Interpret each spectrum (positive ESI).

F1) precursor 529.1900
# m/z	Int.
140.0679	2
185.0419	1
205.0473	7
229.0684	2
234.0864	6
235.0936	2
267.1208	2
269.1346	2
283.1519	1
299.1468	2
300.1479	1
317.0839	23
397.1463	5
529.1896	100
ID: C22H34NaO13+; most likely C22H34O13 as [M+Na]+. No structure assigned. Estimated probability 0.92. Retention time: 109 s.
Fragment ions: 185.0419 C6H10NaO5+ | 205.0473 C9H10NaO4+ | 229.0684 C8H14NaO6+ | 234.0864 C11H15NaO4+• | 235.0936 C11H16NaO4+ | 267.1208 C12H20NaO5+ | 283.1519 C13H24NaO5+ | 299.1468 C13H24NaO6+ | 317.0839 C11H18NaO9+ | 397.1463 C17H26NaO9+ (loss of C5H8O4) | 529.1896 C22H34NaO13+ (precursor)

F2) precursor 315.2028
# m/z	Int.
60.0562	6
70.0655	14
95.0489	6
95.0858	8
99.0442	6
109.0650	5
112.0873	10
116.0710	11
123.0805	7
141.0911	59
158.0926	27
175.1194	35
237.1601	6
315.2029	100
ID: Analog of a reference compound (CCCC=CC(=O)NC(CCCNC(=N)N)C(=O)O); mass difference +44.0262, +C2H4O. Ion C14H27N4O4+, neutral C14H26N4O4. The link is tentative. Retention time: 118 s.
Fragment ions: 70.0655 C4H8N+ | 112.0873 C5H10N3+ | 116.0710 C5H10NO2+ (loss of C9H17N3O2) | 141.0911 C8H13O2+ (loss of C6H14N4O2) | 158.0926 C6H12N3O2+ (loss of C8H15NO2) | 175.1194 C6H15N4O2+ (loss of C8H12O2) | 237.1601 C13H21N2O2+ (loss of CH6N2O2) | 315.2029 C14H27N4O4+ (precursor)

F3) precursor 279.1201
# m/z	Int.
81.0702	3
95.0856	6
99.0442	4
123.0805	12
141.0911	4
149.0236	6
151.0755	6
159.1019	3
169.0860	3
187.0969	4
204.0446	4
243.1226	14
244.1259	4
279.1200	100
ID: C13H20NaO5+; most likely C13H20O5 as [M+Na]+. No structure assigned. Estimated probability 0.91. Retention time: 120 s.
Fragment ions: 81.0702 C6H9+ (loss of C7H11NaO5) | 95.0856 C7H11+ (loss of C6H9NaO5) | 99.0442 C5H7O2+ (loss of C8H13NaO3) | 141.0911 C8H13O2+ (loss of C5H7NaO3) | 149.0236 C8H5O3+ (loss of C5H15NaO2) | 151.0755 C9H11O2+ (loss of C4H9NaO3) | 159.1019 C8H15O3+ (loss of C5H5NaO2) | 169.0860 C9H13O3+ (loss of C4H7NaO2) | 187.0969 C9H15O4+ (loss of C4H5NaO) | 243.1226 C12H19O5+ (loss of CHNa) | 279.1200 C13H20NaO5+ (precursor)

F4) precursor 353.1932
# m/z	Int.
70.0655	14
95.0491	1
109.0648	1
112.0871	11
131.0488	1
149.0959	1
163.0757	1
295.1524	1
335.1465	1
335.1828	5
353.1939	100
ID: Formula only (level 4): C15H24N6O4, [M+H]+. Retention time: 128 s.
Fragment ions: 70.0655 C4H8N+ | 112.0871 C5H10N3+ | 131.0488 C9H7O+ | 149.0959 C10H13O+ | 163.0757 C10H11O2+ (loss of C5H14N6O2) | 295.1524 C12H19N6O3+ (loss of C3H6O) | 335.1828 C15H23N6O3+ (loss of H2O) | 353.1939 C15H25N6O4+ (precursor)

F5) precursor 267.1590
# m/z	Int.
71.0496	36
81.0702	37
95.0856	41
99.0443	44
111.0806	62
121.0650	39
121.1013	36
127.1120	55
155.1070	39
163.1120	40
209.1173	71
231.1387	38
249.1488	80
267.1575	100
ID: Unknown. Retention time: 219 s.

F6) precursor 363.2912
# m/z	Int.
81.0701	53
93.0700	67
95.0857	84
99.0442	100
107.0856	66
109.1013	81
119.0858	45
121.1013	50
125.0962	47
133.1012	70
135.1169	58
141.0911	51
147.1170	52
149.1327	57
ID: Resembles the [M+H]+ spectrum of 14-(hydroxymethyl)-5,9-dimethyltetracyclo[11.2.1.0,.0,]hexadecan-5-ol (CC1(O)CCCC2(C)C1CCC13CC(CO)C(CCC12)C3, m/z 293.2475); the precursor differs by +C4H6O. Formula C23H38O3, [M+H]+. The formula is firmer than the structure. Retention time: 246 s.
Fragment ions: 81.0701 C6H9+ | 93.0700 C7H9+ | 95.0857 C7H11+ | 107.0856 C8H11+ | 109.1013 C8H13+ | 119.0858 C9H11+ | 135.1169 C10H15+ | 141.0911 C8H13O2+ | 147.1170 C11H15+

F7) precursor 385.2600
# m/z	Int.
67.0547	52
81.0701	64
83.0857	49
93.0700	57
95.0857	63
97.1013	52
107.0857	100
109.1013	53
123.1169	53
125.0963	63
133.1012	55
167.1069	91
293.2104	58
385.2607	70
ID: Tentative composition C21H37O6+. Estimated probability 0.56. Retention time: 254 s.
Fragment ions: 67.0547 C5H7+ | 81.0701 C6H9+ | 83.0857 C6H11+ | 93.0700 C7H9+ | 95.0857 C7H11+ | 97.1013 C7H13+ | 107.0857 C8H11+ | 109.1013 C8H13+ | 123.1169 C9H15+ | 167.1069 C10H15O2+ | 293.2104 C18H29O3+ (loss of C3H8O3) | 385.2607 C21H37O6+ (precursor)

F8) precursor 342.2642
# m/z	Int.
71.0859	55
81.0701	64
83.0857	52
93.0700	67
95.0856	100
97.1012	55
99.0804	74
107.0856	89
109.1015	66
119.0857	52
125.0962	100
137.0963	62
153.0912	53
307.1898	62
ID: C19H36NO4+; most likely C19H32O4 as [M+NH4]+. No structure assigned. Estimated probability 0.82. Retention time: 276 s.
Fragment ions: 71.0859 C5H11+ | 81.0701 C6H9+ | 83.0857 C6H11+ | 93.0700 C7H9+ | 95.0856 C7H11+ | 97.1012 C7H13+ | 99.0804 C6H11O+ | 107.0856 C8H11+ | 109.1015 C8H13+ | 119.0857 C9H11+ | 137.0963 C9H13O+ | 153.0912 C9H13O2+ (loss of C10H23NO2)

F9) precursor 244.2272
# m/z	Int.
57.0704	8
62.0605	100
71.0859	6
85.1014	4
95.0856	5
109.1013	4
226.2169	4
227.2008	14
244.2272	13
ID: Neutral formula C14H29NO2 ([M+H]+); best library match N-lauroylethanolamine, SMILES CCCCCCCCCCCC(=O)NCCO. Shorthand NAE 12:0. The spectrum does not place double bonds or branches. (Organic nitrogen compounds > Organonitrogen compounds). Retention time: 295 s.
Fragment ions: 57.0704 C4H9+ (loss of C10H21NO2) | 62.0605 C2H8NO+ (loss of C12H22O) | 71.0859 C5H11+ (loss of C9H19NO2) | 95.0856 C7H11+ (loss of C7H19NO2) | 109.1013 C8H13+ (loss of C6H17NO2) | 226.2169 C14H28NO+ (loss of H2O) | 227.2008 C14H27O2+ (loss of NH3) | 244.2272 C14H30NO2+ (precursor)

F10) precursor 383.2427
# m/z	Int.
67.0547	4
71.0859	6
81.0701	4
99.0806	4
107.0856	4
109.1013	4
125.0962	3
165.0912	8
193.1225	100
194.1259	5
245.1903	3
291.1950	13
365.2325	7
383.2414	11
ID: Tentative composition C21H35O6+. Estimated probability 0.78. Retention time: 297 s.
Fragment ions: 67.0547 C5H7+ | 71.0859 C5H11+ | 99.0806 C6H11O+ | 109.1013 C8H13+ | 165.0912 C10H13O2+ | 193.1225 C12H17O2+ (loss of C9H18O4) | 291.1950 C18H27O3+ (loss of C3H8O3) | 365.2325 C21H33O5+ (loss of H2O) | 383.2414 C21H35O6+ (precursor)

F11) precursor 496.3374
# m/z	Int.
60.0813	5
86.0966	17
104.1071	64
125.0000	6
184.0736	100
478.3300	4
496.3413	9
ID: The ion is C24H51NO7P+. Likely class: Glycerophospholipids. Estimated probability 1.00. Retention time: 306 s.
Fragment ions: 60.0813 C3H10N+ | 86.0966 C5H12N+ | 104.1071 C5H14NO+ | 125.0000 C2H6O4P+ | 184.0736 C5H15NO4P+ | 496.3413 C24H51NO7P+ (precursor)

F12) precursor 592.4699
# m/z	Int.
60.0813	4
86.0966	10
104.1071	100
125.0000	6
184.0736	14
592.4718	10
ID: [M+H]+ of LPC O-24:1, C32H66NO6P; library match, given at the level the spectrum supports. The chain is known only by its carbons and double bonds. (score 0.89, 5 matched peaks). Retention time: 308 s.
Fragment ions: 86.0966 C5H12N+ | 104.1071 C5H14NO+ | 125.0000 C2H6O4P+ | 184.0736 C5H15NO4P+ | 592.4718 C32H67NO6P+ (precursor)

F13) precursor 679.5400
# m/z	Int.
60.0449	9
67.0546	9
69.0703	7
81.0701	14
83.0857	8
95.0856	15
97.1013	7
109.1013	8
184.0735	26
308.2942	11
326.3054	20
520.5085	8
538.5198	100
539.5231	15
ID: The ion is C36H76N2O7P+. Likely class: Organic phosphoric acids and derivatives. Estimated probability 0.93. Retention time: 326 s.
Fragment ions: 60.0449 C2H6NO+ | 67.0546 C5H7+ | 69.0703 C5H9+ | 81.0701 C6H9+ | 83.0857 C6H11+ | 95.0856 C7H11+ | 97.1013 C7H13+ | 109.1013 C8H13+ | 184.0735 C5H15NO4P+ | 308.2942 C20H38NO+ | 326.3054 C20H40NO2+ | 520.5085 C34H66NO2+ (loss of C2H10NO5P) | 538.5198 C34H68NO3+ (loss of C2H8NO4P)

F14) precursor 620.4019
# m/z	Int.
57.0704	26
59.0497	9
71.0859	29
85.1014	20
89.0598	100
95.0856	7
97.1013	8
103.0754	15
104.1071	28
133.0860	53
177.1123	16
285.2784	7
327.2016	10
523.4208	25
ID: The ion is C28H62NO11S+. Estimated probability 0.95. Retention time: 333 s.
Fragment ions: 57.0704 C4H9+ | 59.0497 C3H7O+ | 71.0859 C5H11+ | 85.1014 C6H13+ | 89.0598 C4H9O2+ | 95.0856 C7H11+ | 97.1013 C7H13+ | 103.0754 C5H11O2+ | 177.1123 C8H17O4+ | 285.2784 C18H37O2+ | 327.2016 C14H31O8+ | 523.4208 C28H59O8+ (loss of H3NO3S)

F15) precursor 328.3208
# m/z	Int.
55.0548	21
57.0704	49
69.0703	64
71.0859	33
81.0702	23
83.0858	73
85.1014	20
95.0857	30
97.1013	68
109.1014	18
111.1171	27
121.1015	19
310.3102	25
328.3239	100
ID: Unknown. Retention time: 356 s.

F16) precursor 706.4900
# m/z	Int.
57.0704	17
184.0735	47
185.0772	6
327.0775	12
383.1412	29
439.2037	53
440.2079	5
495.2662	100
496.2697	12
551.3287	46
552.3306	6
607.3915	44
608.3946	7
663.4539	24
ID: No annotation. Retention time: 357 s.

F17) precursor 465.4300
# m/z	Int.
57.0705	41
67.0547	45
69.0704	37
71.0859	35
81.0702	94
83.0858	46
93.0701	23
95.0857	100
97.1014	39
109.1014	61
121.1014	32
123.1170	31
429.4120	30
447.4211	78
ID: The ion is C30H57O3+. Estimated probability 0.97. Retention time: 367 s.
Fragment ions: 57.0705 C4H9+ | 67.0547 C5H7+ | 69.0704 C5H9+ | 71.0859 C5H11+ | 81.0702 C6H9+ | 83.0858 C6H11+ | 93.0701 C7H9+ | 95.0857 C7H11+ | 97.1014 C7H13+ | 109.1014 C8H13+ | 123.1170 C9H15+ | 447.4211 C30H55O2+ (loss of H2O)

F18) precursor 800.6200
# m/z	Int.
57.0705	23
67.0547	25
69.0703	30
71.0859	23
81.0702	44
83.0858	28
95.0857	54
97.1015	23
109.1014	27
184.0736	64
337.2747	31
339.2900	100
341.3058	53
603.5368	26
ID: Precursor ion composition C45H87NO8P+; no structure assigned. Retention time: 369 s.
Fragment ions: 57.0705 C4H9+ | 67.0547 C5H7+ | 69.0703 C5H9+ | 71.0859 C5H11+ | 81.0702 C6H9+ | 83.0858 C6H11+ | 95.0857 C7H11+ | 97.1015 C7H13+ | 109.1014 C8H13+ | 184.0736 C5H15NO4P+ | 337.2747 C21H37O3+ | 339.2900 C21H39O3+ | 341.3058 C21H41O3+ | 603.5368 C39H71O4+ (loss of C6H16NO4P)

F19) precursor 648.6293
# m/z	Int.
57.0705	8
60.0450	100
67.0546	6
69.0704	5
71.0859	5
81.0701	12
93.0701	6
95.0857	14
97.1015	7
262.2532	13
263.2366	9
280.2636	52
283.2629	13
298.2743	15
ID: The ion is C42H82NO3+. Estimated probability 0.99. Retention time: 375 s.
Fragment ions: 57.0705 C4H9+ | 60.0450 C2H6NO+ | 67.0546 C5H7+ | 69.0704 C5H9+ | 71.0859 C5H11+ | 81.0701 C6H9+ | 93.0701 C7H9+ | 95.0857 C7H11+ | 97.1015 C7H13+ | 262.2532 C18H32N+ | 263.2366 C18H31O+ | 280.2636 C18H34NO+ | 283.2629 C18H35O2+ | 298.2743 C18H36NO2+

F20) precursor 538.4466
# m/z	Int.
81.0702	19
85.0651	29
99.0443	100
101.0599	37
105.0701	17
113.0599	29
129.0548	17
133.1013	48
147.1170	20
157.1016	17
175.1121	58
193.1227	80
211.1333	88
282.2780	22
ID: Tentative composition C32H60NO5+. Estimated probability 0.86. Retention time: 376 s.
Fragment ions: 81.0702 C6H9+ | 85.0651 C5H9O+ | 99.0443 C5H7O2+ | 101.0599 C5H9O2+ | 105.0701 C8H9+ | 113.0599 C6H9O2+ | 129.0548 C6H9O3+ | 147.1170 C11H15+ | 157.1016 C12H13+ | 175.1121 C12H15O+ | 193.1227 C12H17O2+ | 211.1333 C12H19O3+

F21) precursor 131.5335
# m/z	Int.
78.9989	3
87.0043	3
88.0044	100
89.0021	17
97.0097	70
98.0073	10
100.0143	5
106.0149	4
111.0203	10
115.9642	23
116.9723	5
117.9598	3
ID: Unknown. Retention time: 378 s.

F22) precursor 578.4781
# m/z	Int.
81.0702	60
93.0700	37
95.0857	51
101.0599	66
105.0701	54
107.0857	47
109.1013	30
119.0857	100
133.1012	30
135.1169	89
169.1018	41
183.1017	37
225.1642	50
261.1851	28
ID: Tentative composition C35H64NO5+. Another ion of the same compound would help confirm this. Estimated probability 0.70. Retention time: 382 s.
Fragment ions: 81.0702 C6H9+ | 93.0700 C7H9+ | 95.0857 C7H11+ | 101.0599 C5H9O2+ | 105.0701 C8H9+ | 107.0857 C8H11+ | 109.1013 C8H13+ | 119.0857 C9H11+ | 135.1169 C10H15+ | 169.1018 C13H13+ | 183.1017 C10H15O3+ | 225.1642 C17H21+ | 261.1851 C17H25O2+

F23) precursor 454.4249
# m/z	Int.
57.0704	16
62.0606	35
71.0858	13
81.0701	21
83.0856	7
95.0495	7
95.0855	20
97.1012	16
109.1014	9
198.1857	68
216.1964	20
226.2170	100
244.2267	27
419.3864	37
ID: C28H56NO3+; most likely C28H55NO3 as [M+H]+. No structure assigned. Estimated probability 0.97. Retention time: 399 s.
Fragment ions: 57.0704 C4H9+ | 62.0606 C2H8NO+ | 71.0858 C5H11+ | 81.0701 C6H9+ | 83.0856 C6H11+ | 95.0495 C6H7O+ | 95.0855 C7H11+ | 97.1012 C7H13+ | 109.1014 C8H13+ | 198.1857 C12H24NO+ | 216.1964 C12H26NO2+ | 226.2170 C14H28NO+ | 244.2267 C14H30NO2+
Structure candidates for C28H55NO3 [M+H]+, most likely first: N-dodecanoyl-N-(2-hydroxyethyl)tetradecanamide, CCCCCCCCCCCCCC(=O)N(CCO)C(=O)CCCCCCCCCCC (11%) | none of these (89%)

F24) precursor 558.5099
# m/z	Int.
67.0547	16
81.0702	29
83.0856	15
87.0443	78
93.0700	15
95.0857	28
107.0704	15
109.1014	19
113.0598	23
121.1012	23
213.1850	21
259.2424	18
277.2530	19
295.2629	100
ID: Tentative composition C33H68NO5+. Estimated probability 0.56. Retention time: 408 s.
Fragment ions: 67.0547 C5H7+ | 81.0702 C6H9+ | 83.0856 C6H11+ | 87.0443 C4H7O2+ | 93.0700 C7H9+ | 95.0857 C7H11+ | 107.0704 C4H11O3+ | 109.1014 C8H13+ | 113.0598 C6H9O2+ | 213.1850 C13H25O2+ | 259.2424 C19H31+ | 277.2530 C19H33O+ | 295.2629 C19H35O2+

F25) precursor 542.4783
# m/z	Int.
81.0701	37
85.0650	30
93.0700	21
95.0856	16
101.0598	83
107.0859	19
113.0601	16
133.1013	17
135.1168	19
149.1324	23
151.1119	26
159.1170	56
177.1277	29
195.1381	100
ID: C32H64NO5+ fits the precursor and fragments; [M+NH4]+ of C32H60O5. Structure not assigned. Retention time: 409 s.
Fragment ions: 81.0701 C6H9+ | 85.0650 C5H9O+ | 93.0700 C7H9+ | 95.0856 C7H11+ | 101.0598 C5H9O2+ | 107.0859 C8H11+ | 113.0601 C6H9O2+ | 135.1168 C10H15+ | 149.1324 C11H17+ | 151.1119 C10H15O+ | 159.1170 C12H15+ | 177.1277 C12H17O+ | 195.1381 C12H19O2+

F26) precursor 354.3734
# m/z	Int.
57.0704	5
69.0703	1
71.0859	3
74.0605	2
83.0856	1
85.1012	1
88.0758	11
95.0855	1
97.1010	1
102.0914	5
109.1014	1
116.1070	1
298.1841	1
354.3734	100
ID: C23H48NO+; most likely C23H47NO as [M+H]+. No structure assigned. Likely class: Fatty Acyls. Estimated probability 0.97. Retention time: 419 s.
Fragment ions: 57.0704 C4H9+ | 69.0703 C5H9+ | 71.0859 C5H11+ | 74.0605 C3H8NO+ | 83.0856 C6H11+ | 85.1012 C6H13+ | 88.0758 C4H10NO+ | 95.0855 C7H11+ | 97.1010 C7H13+ | 102.0914 C5H12NO+ | 109.1014 C8H13+ | 116.1070 C6H14NO+ | 354.3734 C23H48NO+ (precursor)
Structure candidates for C23H47NO [M+H]+, most likely first: tricosanamide, CCCCCCCCCCCCCCCCCCCCCCC(N)=O (49%) | none of these (51%)

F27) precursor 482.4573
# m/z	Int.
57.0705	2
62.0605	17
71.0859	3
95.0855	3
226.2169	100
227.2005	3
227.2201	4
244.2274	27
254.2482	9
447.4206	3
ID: C30H60NO3+; most likely C30H59NO3 as [M+H]+. No structure assigned. Likely class: Fatty Acyls. Estimated probability 0.96. Retention time: 431 s.
Fragment ions: 62.0605 C2H8NO+ | 226.2169 C14H28NO+ | 244.2274 C14H30NO2+ | 254.2482 C16H32NO+
Structure candidates for C30H59NO3 [M+H]+, most likely first: CCCCCCCCCCCCCCCC(=O)OCCNC(=O)CCCCCCCCCCC (in silico) (16%) | none of these (84%)

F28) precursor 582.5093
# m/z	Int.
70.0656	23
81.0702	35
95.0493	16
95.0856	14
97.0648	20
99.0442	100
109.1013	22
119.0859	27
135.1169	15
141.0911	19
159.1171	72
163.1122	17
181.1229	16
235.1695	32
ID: Tentative composition C35H68NO5+. Another ion of the same compound would help confirm this. Estimated probability 0.54. Retention time: 432 s.
Fragment ions: 70.0656 C4H8N+ | 81.0702 C6H9+ | 95.0493 C6H7O+ | 95.0856 C7H11+ | 97.0648 C6H9O+ | 99.0442 C5H7O2+ | 109.1013 C8H13+ | 119.0859 C9H11+ | 135.1169 C10H15+ | 141.0911 C8H13O2+ | 159.1171 C12H15+ | 163.1122 C11H15O+ | 181.1229 C11H17O2+ | 235.1695 C15H23O2+

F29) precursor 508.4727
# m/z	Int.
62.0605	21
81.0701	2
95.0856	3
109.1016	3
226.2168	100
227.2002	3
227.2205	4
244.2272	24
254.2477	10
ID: The ion is C32H62NO3+. Estimated probability 1.00. Retention time: 435 s.
Fragment ions: 62.0605 C2H8NO+ | 226.2168 C14H28NO+ | 244.2272 C14H30NO2+ | 254.2477 C16H32NO+

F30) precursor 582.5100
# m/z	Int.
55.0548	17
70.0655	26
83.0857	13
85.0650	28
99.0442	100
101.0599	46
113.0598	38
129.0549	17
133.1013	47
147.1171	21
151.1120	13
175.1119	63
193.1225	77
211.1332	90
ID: Tentative composition C35H68NO5+. Another ion of the same compound would help confirm this. Estimated probability 0.56. Retention time: 453 s.
Fragment ions: 55.0548 C4H7+ | 70.0655 C4H8N+ | 83.0857 C6H11+ | 85.0650 C5H9O+ | 99.0442 C5H7O2+ | 101.0599 C5H9O2+ | 113.0598 C6H9O2+ | 129.0549 C6H9O3+ | 147.1171 C11H15+ | 151.1120 C10H15O+ | 175.1119 C12H15O+ | 193.1225 C12H17O2+ | 211.1332 C12H19O3+

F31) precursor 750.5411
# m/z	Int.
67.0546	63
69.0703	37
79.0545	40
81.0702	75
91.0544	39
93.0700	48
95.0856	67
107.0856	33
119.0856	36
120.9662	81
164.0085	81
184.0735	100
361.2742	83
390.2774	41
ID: The ion is C41H78NNaO7P+. Likely class: Glycerophospholipids. Another ion of the same compound would help confirm this. Estimated probability 0.97. Retention time: 462 s.
Fragment ions: 67.0546 C5H7+ | 69.0703 C5H9+ | 79.0545 C6H7+ | 81.0702 C6H9+ | 91.0544 C7H7+ | 93.0700 C7H9+ | 95.0856 C7H11+ | 107.0856 C8H11+ | 119.0856 C9H11+ | 164.0085 C2H8NNaO4P+ | 361.2742 C23H37O3+

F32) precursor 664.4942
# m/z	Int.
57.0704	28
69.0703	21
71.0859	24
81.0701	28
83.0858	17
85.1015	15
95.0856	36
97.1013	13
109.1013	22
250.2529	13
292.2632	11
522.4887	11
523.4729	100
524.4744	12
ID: The ion is C35H71NO8P+. Likely class: Glycerophospholipids. Estimated probability 1.00. Retention time: 464 s.
Fragment ions: 57.0704 C4H9+ | 69.0703 C5H9+ | 71.0859 C5H11+ | 81.0701 C6H9+ | 83.0858 C6H11+ | 85.1015 C6H13+ | 95.0856 C7H11+ | 97.1013 C7H13+ | 109.1013 C8H13+ | 250.2529 C17H32N+ | 292.2632 C19H34NO+ | 522.4887 C33H64NO3+ (loss of C2H7O5P) | 523.4729 C33H63O4+ (loss of C2H8NO4P)

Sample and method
Organism or sample type: Homo sapiens
Acquired on: Q Exactive
Study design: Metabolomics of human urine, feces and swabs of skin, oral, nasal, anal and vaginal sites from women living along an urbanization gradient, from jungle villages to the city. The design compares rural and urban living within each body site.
Method: C18 positive ESI, Q Exactive
Material: arm skin
Clinical group: healthy
Extract: ethanol-water (9:1)
Title: Amerindians UrbanizationGradient
